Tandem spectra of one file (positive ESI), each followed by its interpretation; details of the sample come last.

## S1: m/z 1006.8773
91.0544:493[C7H7+] 93.0701:383[C7H9+] 95.0857:999[C7H11+] 109.1013:584[C8H13+] 119.0856:348[C9H11+] 121.1012:637[C9H13+] 131.0854:358[C10H11+] 135.1169:431[C10H15+] 657.5820:485[C43H77O4+] 707.5955:460[C47H79O4+]
triacylglycerol; TG 62:7; C65H112O6; [M+NH4]+. Only the total of carbons and double bonds is known. Eluted at 71.6 min.

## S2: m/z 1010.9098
95.0857:999[C7H11+] 109.1013:676[C8H13+] 121.1012:555[C9H13+] 123.1169:512[C9H15+] 135.1169:500[C10H15+] 627.5341:787[C41H71O4+] 661.6125:584[C43H81O4+] 687.6288:648[C45H83O4+] 711.6279:835[C47H83O4+] 713.6443:796[C47H85O4+]
Lipid: TG 62:5 (C65H116O6, [M+NH4]+). Eluted at 72.6 min.

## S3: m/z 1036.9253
95.0857:751[C7H11+] 105.0699:373[C8H9+] 109.1013:517[C8H13+] 121.1014:429[C9H13+] 135.1169:367[C10H15+] 203.1794:382[C15H23+] 315.2686:483[C22H35O+] 653.5498:642[C43H73O4+] 687.6286:999[C45H83O4+] 737.6445:489[C49H85O4+]
Likely formula C67H118O6 ([M+NH4]+, ion C67H122NO6+). Likely class: Glycerolipids. (p = 0.96). Eluted at 72.7 min.

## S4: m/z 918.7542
311.2504:78 313.2975:239 573.5509:999[C38H71NO2+•] 575.5499:136 597.5505:450[C40H71NO2+•] 599.5938:488 623.5760:327[C43H75O2+] 645.5580:324[C45H73O2+] 883.8204:109 901.8046:992
The ion is C59H100NO6+. Likely class: Glycerolipids. (p = 0.90). Eluted at 68.5 min.

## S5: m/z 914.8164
592.6321:84 593.6652:59 601.5770:832[C37H77O5+] 603.5850:87 615.5791:999 617.5833:600 629.5999:53 879.8516:110 897.1639:85 897.8669:927
The ion is C58H108NO6+. Likely class: Glycerolipids. (p = 0.94). Eluted at 70.6 min.

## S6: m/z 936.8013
589.5561:131[C39H73O3+] 591.5665:385 603.5809:253 615.5621:328[C40H73NO3+•] 617.5931:103[C44H75N+•] 623.5563:58 637.5406:183[C39H73O6+] 639.5868:81 649.5345:98 919.7760:999[C60H103O6+ loss of NH3]
The ion is C60H106NO6+. (p = 0.95). Eluted at 70.0 min.

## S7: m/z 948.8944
577.5915:680[C39H77O2+] 603.6132:346 605.7037:350 627.6299:110[C40H83O4+] 647.6604:410 649.6892:999[C44H89O2+] 663.7781:103 675.6763:754 677.7448:288 931.9517:491
The ion is C60H118NO6+. (p = 0.94). Eluted at 73.4 min.

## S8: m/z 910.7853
91.0545:577[C7H7+] 93.0701:476[C7H9+] 95.0858:999[C7H11+] 105.0701:466[C8H9+] 109.1015:601[C8H13+] 119.0857:519[C9H11+] 121.1014:493[C9H13+] 131.0857:455[C10H11+] 133.1014:425[C10H13+] 135.1170:404[C10H15+]
Likely formula C58H100O6 ([M+NH4]+, ion C58H104NO6+). Likely class: Glycerolipids. (p = 0.99). Eluted at 69.8 min.

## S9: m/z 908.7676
95.0858:815[C7H11+] 109.1015:524[C8H13+] 119.0857:412[C9H11+] 121.1014:466[C9H13+] 131.0857:423[C10H11+] 133.1013:400[C10H13+] 337.2741:426[C21H37O3+] 575.5038:999[C37H67O4+] 587.5031:633[C38H67O4+] 611.5038:469[C40H67O4+]
Lipid: TG 55:7 (C58H98O6, [M+NH4]+). Eluted at 68.9 min.

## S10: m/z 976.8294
91.0544:596[C7H7+] 95.0857:792[C7H11+] 105.0700:528[C8H9+] 119.0855:551[C9H11+] 121.1013:583[C9H13+] 133.1012:660[C10H13+] 203.1796:575[C15H23+] 341.3058:539[C21H41O3+] 631.5663:999[C41H75O4+] 655.5648:689[C43H75O4+]
Lipid: TG 60:8 (C63H106O6, [M+NH4]+). Eluted at 70.8 min.

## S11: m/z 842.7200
95.0858:115[C7H11+] 109.1015:77[C8H13+] 121.1015:75[C9H13+] 135.1171:69[C10H15+] 184.0734:999[C9H12O4+•] 521.4572:112[C33H61O4+] 545.4569:70 547.4725:73 571.4727:70[C37H63O4+] 575.5037:79[C37H67O4+]
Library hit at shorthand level: TG 50:5 | C53H92O6 | [M+NH4]+. Compound class: triacylglycerol. Eluted at 68.1 min.

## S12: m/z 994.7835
91.0544:999[C7H7+] 93.0701:784[C7H9+] 95.0858:887[C7H11+] 105.0701:766[C8H9+] 117.0701:757[C9H9+] 119.0857:943[C9H11+] 121.1014:619[C9H13+] 131.0857:888[C10H11+] 133.1014:723[C10H13+] 649.5188:929[C43H69O4+]
Lipid: TG 62:13 (C65H100O6, [M+NH4]+). Eluted at 68.0 min.

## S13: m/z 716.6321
184.1213:44 369.3492:999 370.3536:60 575.5410:108[C41H69N+•] 656.6249:54 698.6688:348 699.7043:340
cholesteryl ester; CE 22:5; C49H78O2; [M+NH4]+. Eluted at 71.9 min.

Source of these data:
Organism: Mus musculus
Instrument: LTQ Orbitrap Velos
Sample metadata: material: lung; method: lipidomics LC-MS/MS positive mode, LTQ Orbitrap Velos; time: 7 days
Project: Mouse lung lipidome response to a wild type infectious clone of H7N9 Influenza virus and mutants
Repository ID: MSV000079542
